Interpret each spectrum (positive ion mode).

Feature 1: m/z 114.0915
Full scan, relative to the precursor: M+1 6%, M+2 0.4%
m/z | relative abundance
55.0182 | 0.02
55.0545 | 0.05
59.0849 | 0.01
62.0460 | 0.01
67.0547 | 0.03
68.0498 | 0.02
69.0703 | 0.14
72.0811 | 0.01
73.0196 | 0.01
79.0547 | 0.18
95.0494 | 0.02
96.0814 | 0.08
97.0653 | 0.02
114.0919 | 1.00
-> The ion is C6H12NO+. Retention time: 166 s. CE 35.
Peaks:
- 55.0182: C3H3O+ loss of C3H9N
- 55.0545: C4H7+ loss of C2H5NO
- 59.0849: C4H11+ loss of C2HNO
- 67.0547: C5H7+ loss of CH5NO
- 68.0498: C4H6N+ loss of C2H6O
- 69.0703: C5H9+ loss of CH3NO
- 72.0811: C4H10N+ loss of C2H2O
- 79.0547: C6H7+ loss of H2O + NH3
- 96.0814: C6H10N+ loss of H2O
- 97.0653: C6H9O+ loss of NH3
- 114.0919: C6H12NO+ precursor

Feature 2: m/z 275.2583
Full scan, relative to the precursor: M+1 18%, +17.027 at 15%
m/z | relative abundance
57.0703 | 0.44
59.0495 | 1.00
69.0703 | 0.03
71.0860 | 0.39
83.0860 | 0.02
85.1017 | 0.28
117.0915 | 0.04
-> Ion C16H35O3+, likely [M+H]+ of C16H34O3; structure open. Retention time: 168 s. CE 35.
Structure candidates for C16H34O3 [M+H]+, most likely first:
- 11% 1-(1-decoxypropan-2-yloxy)propan-2-ol, CCCCCCCCCCOCC(C)OCC(C)O
- 8% CC(C)CCCC(C)CCOCC(C)OCC(C)O (in silico)
- 81% none of these
Peaks:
- 57.0703: C4H9+
- 59.0495: C3H7O+
- 71.0860: C5H11+
- 85.1017: C6H13+ loss of C10H22O3
- 117.0915: C6H13O2+ loss of C10H22O

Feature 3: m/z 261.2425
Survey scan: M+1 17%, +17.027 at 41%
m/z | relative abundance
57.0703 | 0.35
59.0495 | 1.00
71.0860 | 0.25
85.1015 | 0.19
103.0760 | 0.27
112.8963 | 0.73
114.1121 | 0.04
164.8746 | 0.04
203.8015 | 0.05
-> Ion C15H33O3+, likely [M+H]+ of C15H32O3; structure open. Class: Organooxygen compounds. Retention time: 168 s. CE 35.
Structure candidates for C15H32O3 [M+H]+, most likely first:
- 45% 1-[2-(2-methoxyethoxy)ethoxy]decane, CCCCCCCCCCOCCOCCOC
- 55% none of these
Peaks:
- 57.0703: C4H9+
- 59.0495: C3H7O+
- 71.0860: C5H11+ loss of C10H22O3
- 85.1015: C6H13+ loss of C9H20O3
- 103.0760: C5H11O2+ loss of C10H22O

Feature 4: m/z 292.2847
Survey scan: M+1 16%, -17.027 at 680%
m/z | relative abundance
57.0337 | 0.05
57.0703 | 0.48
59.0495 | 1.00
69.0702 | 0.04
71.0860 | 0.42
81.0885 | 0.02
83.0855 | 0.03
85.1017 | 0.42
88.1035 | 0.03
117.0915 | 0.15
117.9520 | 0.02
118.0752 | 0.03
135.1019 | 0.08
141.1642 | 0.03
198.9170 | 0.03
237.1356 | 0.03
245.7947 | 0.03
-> Ion C16H38NO3+, likely [M+NH4]+ of C16H34O3; structure open. Retention time: 170 s. CE 35.
Peaks:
- 57.0337: C3H5O+
- 57.0703: C4H9+
- 59.0495: C3H7O+
- 69.0702: C5H9+
- 71.0860: C5H11+
- 85.1017: C6H13+
- 117.0915: C6H13O2+ loss of C10H25NO
- 135.1019: C6H15O3+ loss of C10H23N

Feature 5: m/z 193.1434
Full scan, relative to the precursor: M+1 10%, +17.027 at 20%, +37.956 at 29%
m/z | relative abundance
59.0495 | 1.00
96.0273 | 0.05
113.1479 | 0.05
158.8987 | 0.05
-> The ion is C9H21O4+. Retention time: 170 s. CE 35.
Peaks:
- 59.0495: C3H7O+ loss of C6H14O3

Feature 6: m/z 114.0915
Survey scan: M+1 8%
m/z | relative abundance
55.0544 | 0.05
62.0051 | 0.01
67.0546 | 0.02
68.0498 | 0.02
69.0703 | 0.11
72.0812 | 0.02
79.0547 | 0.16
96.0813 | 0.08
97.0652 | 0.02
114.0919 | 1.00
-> The ion is C6H12NO+. Retention time: 171 s. CE 35.
Peaks:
- 55.0544: C4H7+ loss of C2H5NO
- 67.0546: C5H7+ loss of CH5NO
- 68.0498: C4H6N+ loss of C2H6O
- 69.0703: C5H9+ loss of CH3NO
- 72.0812: C4H10N+ loss of C2H2O
- 79.0547: C6H7+ loss of H2O + NH3
- 96.0813: C6H10N+ loss of H2O
- 97.0652: C6H9O+ loss of NH3
- 114.0919: C6H12NO+ precursor

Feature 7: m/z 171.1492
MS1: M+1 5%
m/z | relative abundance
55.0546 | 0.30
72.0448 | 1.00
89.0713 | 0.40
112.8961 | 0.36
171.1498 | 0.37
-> Ion C9H19N2O+, likely [M+H]+ of C9H18N2O; structure open. Retention time: 172 s. CE 35.
Structure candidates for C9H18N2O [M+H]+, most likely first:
- 20% 3-Cyclohexyl-1,1-dimethylurea, CN(C)C(=O)NC1CCCCC1
- 80% none of these
Peaks:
- 55.0546: C4H7+ loss of C5H12N2O
- 72.0448: C3H6NO+ loss of C6H13N
- 89.0713: C3H9N2O+ loss of C6H10
- 171.1498: C9H19N2O+ precursor

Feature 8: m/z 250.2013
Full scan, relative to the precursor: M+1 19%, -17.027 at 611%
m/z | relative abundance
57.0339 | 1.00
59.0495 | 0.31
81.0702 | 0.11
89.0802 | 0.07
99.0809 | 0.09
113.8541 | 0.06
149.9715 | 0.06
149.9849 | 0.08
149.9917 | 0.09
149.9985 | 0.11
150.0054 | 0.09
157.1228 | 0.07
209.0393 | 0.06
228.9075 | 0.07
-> The ion is C12H28NO4+. This ion alone may not settle the call. Retention time: 173 s. CE 35.
Peaks:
- 57.0339: C3H5O+ loss of C9H23NO3
- 59.0495: C3H7O+ loss of C9H21NO3
- 81.0702: C6H9+ loss of C6H19NO4
- 99.0809: C6H11O+ loss of C6H17NO3
- 157.1228: C9H17O2+ loss of C3H11NO2

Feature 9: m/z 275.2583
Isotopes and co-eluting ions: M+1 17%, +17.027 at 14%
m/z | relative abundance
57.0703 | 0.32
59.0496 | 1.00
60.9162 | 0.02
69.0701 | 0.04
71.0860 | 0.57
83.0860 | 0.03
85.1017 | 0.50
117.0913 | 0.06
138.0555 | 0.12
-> Ion C16H35O3+, likely [M+H]+ of C16H34O3; structure open. Retention time: 173 s. CE 35.
Structure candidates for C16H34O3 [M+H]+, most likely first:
- 11% 1-(1-decoxypropan-2-yloxy)propan-2-ol, CCCCCCCCCCOCC(C)OCC(C)O
- 8% CC(C)CCCC(C)CCOCC(C)OCC(C)O (in silico)
- 81% none of these
Peaks:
- 57.0703: C4H9+
- 59.0496: C3H7O+
- 69.0701: C5H9+
- 71.0860: C5H11+
- 85.1017: C6H13+ loss of C10H22O3
- 117.0913: C6H13O2+ loss of C10H22O

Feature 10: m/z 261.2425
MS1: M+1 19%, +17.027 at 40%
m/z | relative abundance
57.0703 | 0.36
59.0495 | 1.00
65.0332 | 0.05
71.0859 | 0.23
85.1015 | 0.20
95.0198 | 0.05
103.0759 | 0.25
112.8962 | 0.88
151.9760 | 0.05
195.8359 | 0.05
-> Ion C15H33O3+, likely [M+H]+ of C15H32O3; structure open. Class: Organooxygen compounds. Retention time: 173 s. CE 35.
Structure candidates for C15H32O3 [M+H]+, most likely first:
- 45% 1-[2-(2-methoxyethoxy)ethoxy]decane, CCCCCCCCCCOCCOCCOC
- 55% none of these
Peaks:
- 57.0703: C4H9+
- 59.0495: C3H7O+
- 71.0859: C5H11+ loss of C10H22O3
- 85.1015: C6H13+ loss of C9H20O3
- 103.0759: C5H11O2+ loss of C10H22O

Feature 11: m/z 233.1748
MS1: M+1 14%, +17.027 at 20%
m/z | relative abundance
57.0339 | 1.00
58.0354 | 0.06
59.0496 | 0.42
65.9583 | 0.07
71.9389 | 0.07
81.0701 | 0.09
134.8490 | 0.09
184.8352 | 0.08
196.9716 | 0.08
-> The ion is C12H25O4+. Retention time: 173 s. CE 35.
Structure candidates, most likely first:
- 5% C=CCOCC(C)OCC(C)OCC(C)O as [M+H]+
- 5% Tetrapropylene glycol, CC(O)COC(C)COC(C)COC(C)CO as [M+H-H2O]+
- 90% none of these
Peaks:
- 57.0339: C3H5O+ loss of C9H20O3
- 59.0496: C3H7O+ loss of C9H18O3
- 81.0701: C6H9+ loss of C6H16O4

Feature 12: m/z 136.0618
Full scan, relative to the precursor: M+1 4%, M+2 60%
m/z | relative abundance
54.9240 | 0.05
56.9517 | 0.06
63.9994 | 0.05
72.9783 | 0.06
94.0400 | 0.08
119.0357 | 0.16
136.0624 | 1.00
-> The ion is C5H6N5+. Class: Imidazopyrimidines. Retention time: 173 s. CE 35.
Peaks:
- 94.0400: C4H4N3+ loss of CH2N2
- 119.0357: C5H3N4+ loss of NH3
- 136.0624: C5H6N5+ precursor

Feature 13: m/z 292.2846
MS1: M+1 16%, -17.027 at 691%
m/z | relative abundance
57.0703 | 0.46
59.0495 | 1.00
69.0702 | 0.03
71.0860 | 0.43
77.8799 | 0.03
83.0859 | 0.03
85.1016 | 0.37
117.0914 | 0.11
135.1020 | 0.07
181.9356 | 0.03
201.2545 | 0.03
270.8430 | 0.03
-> Ion C16H38NO3+, likely [M+NH4]+ of C16H34O3; structure open. Retention time: 175 s. CE 35.
Peaks:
- 57.0703: C4H9+
- 59.0495: C3H7O+
- 71.0860: C5H11+
- 85.1016: C6H13+
- 117.0914: C6H13O2+ loss of C10H25NO
- 135.1020: C6H15O3+ loss of C10H23N

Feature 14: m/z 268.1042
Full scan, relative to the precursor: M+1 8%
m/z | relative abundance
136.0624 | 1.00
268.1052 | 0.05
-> The ion is C10H14N5O4+. Retention time: 176 s. CE 35.
Structure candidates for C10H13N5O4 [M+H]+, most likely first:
- 15% 2-(hydroxymethyl)-5-(2-imino-1H-purin-9-yl)oxolane-3,4-diol, N=c1nc2c(c[nH]1)ncn2C1OC(CO)C(O)C1O
- 9% Adenosine, Nc1ncnc2c1ncn2C1OC(CO)C(O)C1O
- 5% Nc1nncc2c1ncn2C1OC(CO)C(O)C1O
- 4% 2-(6-aminopurin-9-yl)-5-methoxyoxolane-3,4-diol, COC1OC(n2cnc3c(N)ncnc32)C(O)C1O
- 67% none of these
Peaks:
- 136.0624: C5H6N5+ loss of C5H8O4
- 268.1052: C10H14N5O4+ precursor

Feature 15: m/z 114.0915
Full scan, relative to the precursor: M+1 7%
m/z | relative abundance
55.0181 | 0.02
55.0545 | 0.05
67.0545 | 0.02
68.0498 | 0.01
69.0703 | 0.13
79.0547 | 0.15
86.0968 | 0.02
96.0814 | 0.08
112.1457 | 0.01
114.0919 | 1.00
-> The ion is C6H12NO+. Retention time: 177 s. CE 35.
Peaks:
- 55.0181: C3H3O+ loss of C3H9N
- 55.0545: C4H7+ loss of C2H5NO
- 67.0545: C5H7+ loss of CH5NO
- 68.0498: C4H6N+ loss of C2H6O
- 69.0703: C5H9+ loss of CH3NO
- 79.0547: C6H7+ loss of H2O + NH3
- 86.0968: C5H12N+ loss of CO
- 96.0814: C6H10N+ loss of H2O
- 114.0919: C6H12NO+ precursor

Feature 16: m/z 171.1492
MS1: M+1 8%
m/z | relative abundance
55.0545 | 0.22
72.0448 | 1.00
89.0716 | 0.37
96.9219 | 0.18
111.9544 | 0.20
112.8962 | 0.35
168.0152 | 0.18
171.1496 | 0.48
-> Ion C9H19N2O+, likely [M+H]+ of C9H18N2O; structure open. Retention time: 178 s. CE 35.
Structure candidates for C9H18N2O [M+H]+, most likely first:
- 19% 3-Cyclohexyl-1,1-dimethylurea, CN(C)C(=O)NC1CCCCC1
- 81% none of these
Peaks:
- 55.0545: C4H7+ loss of C5H12N2O
- 72.0448: C3H6NO+ loss of C6H13N
- 89.0716: C3H9N2O+ loss of C6H10
- 171.1496: C9H19N2O+ precursor

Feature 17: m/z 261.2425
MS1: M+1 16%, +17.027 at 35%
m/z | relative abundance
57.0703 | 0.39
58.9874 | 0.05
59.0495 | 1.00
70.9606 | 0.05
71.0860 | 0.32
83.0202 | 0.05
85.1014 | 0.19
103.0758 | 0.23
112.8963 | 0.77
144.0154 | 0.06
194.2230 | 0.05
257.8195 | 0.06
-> Ion C15H33O3+, likely [M+H]+ of C15H32O3; structure open. Class: Organooxygen compounds. Retention time: 178 s. CE 35.
Structure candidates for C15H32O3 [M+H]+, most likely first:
- 45% 1-[2-(2-methoxyethoxy)ethoxy]decane, CCCCCCCCCCOCCOCCOC
- 55% none of these
Peaks:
- 57.0703: C4H9+
- 59.0495: C3H7O+
- 71.0860: C5H11+ loss of C10H22O3
- 85.1014: C6H13+ loss of C9H20O3
- 103.0758: C5H11O2+ loss of C10H22O

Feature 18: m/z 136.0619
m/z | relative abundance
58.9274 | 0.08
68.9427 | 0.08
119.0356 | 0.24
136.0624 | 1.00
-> The ion is C5H6N5+. Retention time: 179 s. CE 35.
Peaks:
- 119.0356: C5H3N4+ loss of NH3
- 136.0624: C5H6N5+ precursor

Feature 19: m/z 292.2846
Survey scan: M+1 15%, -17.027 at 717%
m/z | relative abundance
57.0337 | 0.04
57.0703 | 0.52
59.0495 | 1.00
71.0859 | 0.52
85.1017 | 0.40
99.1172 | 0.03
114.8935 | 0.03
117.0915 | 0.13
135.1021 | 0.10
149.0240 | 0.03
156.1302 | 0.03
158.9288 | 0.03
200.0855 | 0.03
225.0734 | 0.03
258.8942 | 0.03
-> Ion C16H38NO3+, likely [M+NH4]+ of C16H34O3; structure open. Retention time: 180 s. CE 35.
Peaks:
- 57.0337: C3H5O+
- 57.0703: C4H9+
- 59.0495: C3H7O+
- 71.0859: C5H11+
- 85.1017: C6H13+
- 117.0915: C6H13O2+ loss of C10H25NO
- 135.1021: C6H15O3+ loss of C10H23N

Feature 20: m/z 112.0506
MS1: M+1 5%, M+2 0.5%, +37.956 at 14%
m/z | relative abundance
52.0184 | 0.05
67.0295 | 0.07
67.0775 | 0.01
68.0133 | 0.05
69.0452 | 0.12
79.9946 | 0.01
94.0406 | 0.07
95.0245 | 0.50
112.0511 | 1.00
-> C4H5N3O, seen as [M+H]+. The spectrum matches Cytosine, Oc1nccc(=N)[nH]1 (MSI level 2). Retention time: 180 s. CE 35.
Peaks:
- 52.0184: C3H2N+ loss of CH4N2O
- 67.0295: C3H3N2+ loss of CH3NO
- 68.0133: C3H2NO+ loss of CH4N2
- 69.0452: C3H5N2+ loss of HNCO
- 94.0406: C4H4N3+ loss of H2O
- 95.0245: C4H3N2O+ loss of NH3
- 112.0511: C4H6N3O+ precursor

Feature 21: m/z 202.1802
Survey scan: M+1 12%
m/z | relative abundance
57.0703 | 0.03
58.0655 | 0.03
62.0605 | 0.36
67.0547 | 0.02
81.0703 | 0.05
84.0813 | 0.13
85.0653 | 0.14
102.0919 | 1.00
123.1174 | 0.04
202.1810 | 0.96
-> [M+H]+, C11H23NO2, C(O)CN1C(C)(C)CC(O)CC1(C)C, 4-Hydroxy-1-(2-hydroxyethyl)-2,2,6,6-tetramethylpiperidine [level 2]. Retention time: 181 s. CE 35.
Peaks:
- 57.0703: C4H9+ loss of C7H15NO2
- 58.0655: C3H8N+ loss of C8H16O2
- 62.0605: C2H8NO+ loss of C9H16O
- 67.0547: C5H7+ loss of C6H17NO2
- 81.0703: C6H9+ loss of C5H15NO2
- 84.0813: C5H10N+ tetrahydropyridinium (piperidine type)
- 85.0653: C5H9O+ loss of C6H15NO
- 102.0919: C5H12NO+ loss of C6H12O
- 123.1174: C9H15+ loss of C2H9NO2
- 202.1810: C11H24NO2+ precursor

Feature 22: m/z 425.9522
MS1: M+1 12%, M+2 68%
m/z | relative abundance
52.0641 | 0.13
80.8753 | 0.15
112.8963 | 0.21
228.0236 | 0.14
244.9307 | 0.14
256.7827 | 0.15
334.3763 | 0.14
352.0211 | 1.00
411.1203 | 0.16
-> No annotation. Retention time: 181 s. CE 35.

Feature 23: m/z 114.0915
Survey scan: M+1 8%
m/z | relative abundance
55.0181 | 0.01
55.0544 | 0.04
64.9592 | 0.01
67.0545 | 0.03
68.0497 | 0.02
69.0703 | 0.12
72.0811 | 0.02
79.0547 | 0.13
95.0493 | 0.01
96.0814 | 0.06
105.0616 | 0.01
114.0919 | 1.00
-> The ion is C6H12NO+. Retention time: 182 s. CE 35.
Peaks:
- 55.0181: C3H3O+ loss of C3H9N
- 55.0544: C4H7+ loss of C2H5NO
- 67.0545: C5H7+ loss of CH5NO
- 68.0497: C4H6N+ loss of C2H6O
- 69.0703: C5H9+ loss of CH3NO
- 72.0811: C4H10N+ loss of C2H2O
- 79.0547: C6H7+ loss of H2O + NH3
- 96.0814: C6H10N+ loss of H2O
- 114.0919: C6H12NO+ precursor

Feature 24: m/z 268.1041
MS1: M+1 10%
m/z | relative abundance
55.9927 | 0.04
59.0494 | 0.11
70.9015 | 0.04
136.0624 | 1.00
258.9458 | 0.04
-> The ion is C10H14N5O4+. Retention time: 182 s. CE 35.
Structure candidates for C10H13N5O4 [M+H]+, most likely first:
- 15% 2-(hydroxymethyl)-5-(2-imino-1H-purin-9-yl)oxolane-3,4-diol, N=c1nc2c(c[nH]1)ncn2C1OC(CO)C(O)C1O
- 7% Adenosine, Nc1ncnc2c1ncn2C1OC(CO)C(O)C1O
- 3% 2-(6-aminopurin-9-yl)oxane-3,4,5-triol, Nc1ncnc2c1ncn2C1OCC(O)C(O)C1O
- 75% none of these
Peaks:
- 59.0494: C3H7O+
- 136.0624: C5H6N5+ loss of C5H8O4

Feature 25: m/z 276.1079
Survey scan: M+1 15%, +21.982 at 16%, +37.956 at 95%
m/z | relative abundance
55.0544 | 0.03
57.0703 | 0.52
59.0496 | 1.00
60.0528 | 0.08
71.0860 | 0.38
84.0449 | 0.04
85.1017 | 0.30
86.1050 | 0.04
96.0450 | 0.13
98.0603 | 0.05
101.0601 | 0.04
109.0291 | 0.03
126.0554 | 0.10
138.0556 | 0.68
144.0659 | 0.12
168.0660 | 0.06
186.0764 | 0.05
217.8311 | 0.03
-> Best ion formula, uncertain: C11H18NO7+. Retention time: 184 s. CE 35.
Structure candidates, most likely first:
- 24% CC(O)=NC1C2OCC(O2)C(O)C1OC(C)C(=O)O as [M+H]+
- 21% N-Acetylmuramic Acid, CC(=O)NC1C(O)OC(CO)C(O)C1OC(C)C(=O)O as [M+H-H2O]+
- 4% C=CC(=O)N(C(C)=O)C1C(O)OC(CO)C(O)C1O as [M+H]+
- 51% none of these
Peaks:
- 57.0703: C4H9+
- 59.0496: C3H7O+
- 71.0860: C5H11+
- 85.1017: C6H13+ loss of C5H5NO7
- 96.0450: C5H6NO+ loss of C6H12O6
- 98.0603: C5H8NO+ loss of C6H10O6
- 126.0554: C6H8NO2+ loss of C5H10O5
- 138.0556: C7H8NO2+ loss of C4H10O5
- 144.0659: C6H10NO3+ loss of C5H8O4
- 168.0660: C8H10NO3+ loss of C3H8O4
- 186.0764: C8H12NO4+ loss of C3H6O3

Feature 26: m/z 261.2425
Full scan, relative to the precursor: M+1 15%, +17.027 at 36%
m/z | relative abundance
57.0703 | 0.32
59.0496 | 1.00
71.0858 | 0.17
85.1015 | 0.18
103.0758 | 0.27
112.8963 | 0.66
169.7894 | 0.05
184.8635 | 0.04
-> Ion C15H33O3+, likely [M+H]+ of C15H32O3; structure open. Class: Organooxygen compounds. Retention time: 184 s. CE 35.
Structure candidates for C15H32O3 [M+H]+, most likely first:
- 45% 1-[2-(2-methoxyethoxy)ethoxy]decane, CCCCCCCCCCOCCOCCOC
- 55% none of these
Peaks:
- 57.0703: C4H9+
- 59.0496: C3H7O+
- 71.0858: C5H11+ loss of C10H22O3
- 85.1015: C6H13+ loss of C9H20O3
- 103.0758: C5H11O2+ loss of C10H22O

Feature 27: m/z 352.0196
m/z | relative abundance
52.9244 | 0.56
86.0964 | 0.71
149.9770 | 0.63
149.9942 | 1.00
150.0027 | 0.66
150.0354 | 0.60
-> Unassigned. Retention time: 185 s. CE 35.

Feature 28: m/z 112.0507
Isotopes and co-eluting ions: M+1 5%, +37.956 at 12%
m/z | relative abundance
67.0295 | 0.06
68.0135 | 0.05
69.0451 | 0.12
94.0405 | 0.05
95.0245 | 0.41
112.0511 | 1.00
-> Cytosine, C4H5N3O, [M+H]+, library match (level 2). SMILES c1cnc(O)[nH]c1=N. Retention time: 185 s. CE 35.
Peaks:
- 67.0295: C3H3N2+ loss of CH3NO
- 68.0135: C3H2NO+ loss of CH4N2
- 69.0451: C3H5N2+ loss of HNCO
- 94.0405: C4H4N3+ loss of H2O
- 95.0245: C4H3N2O+ loss of NH3
- 112.0511: C4H6N3O+ precursor

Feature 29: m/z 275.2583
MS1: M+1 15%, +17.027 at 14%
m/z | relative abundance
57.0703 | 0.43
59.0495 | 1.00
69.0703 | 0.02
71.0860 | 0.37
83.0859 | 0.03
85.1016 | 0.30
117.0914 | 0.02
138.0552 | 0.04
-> Ion C16H35O3+, likely [M+H]+ of C16H34O3; structure open. Retention time: 186 s. CE 35.
Structure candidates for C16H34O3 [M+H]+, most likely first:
- 11% 1-(1-decoxypropan-2-yloxy)propan-2-ol, CCCCCCCCCCOCC(C)OCC(C)O
- 8% CC(C)CCCC(C)CCOCC(C)OCC(C)O (in silico)
- 81% none of these
Peaks:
- 57.0703: C4H9+
- 59.0495: C3H7O+
- 71.0860: C5H11+
- 85.1016: C6H13+ loss of C10H22O3

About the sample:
Species: Vibrio cholerae
Instrument: Thermo Fusion Orbitrap
Method: hilic pos
Strain: N16961 background
Material: bacterial cells
Sample: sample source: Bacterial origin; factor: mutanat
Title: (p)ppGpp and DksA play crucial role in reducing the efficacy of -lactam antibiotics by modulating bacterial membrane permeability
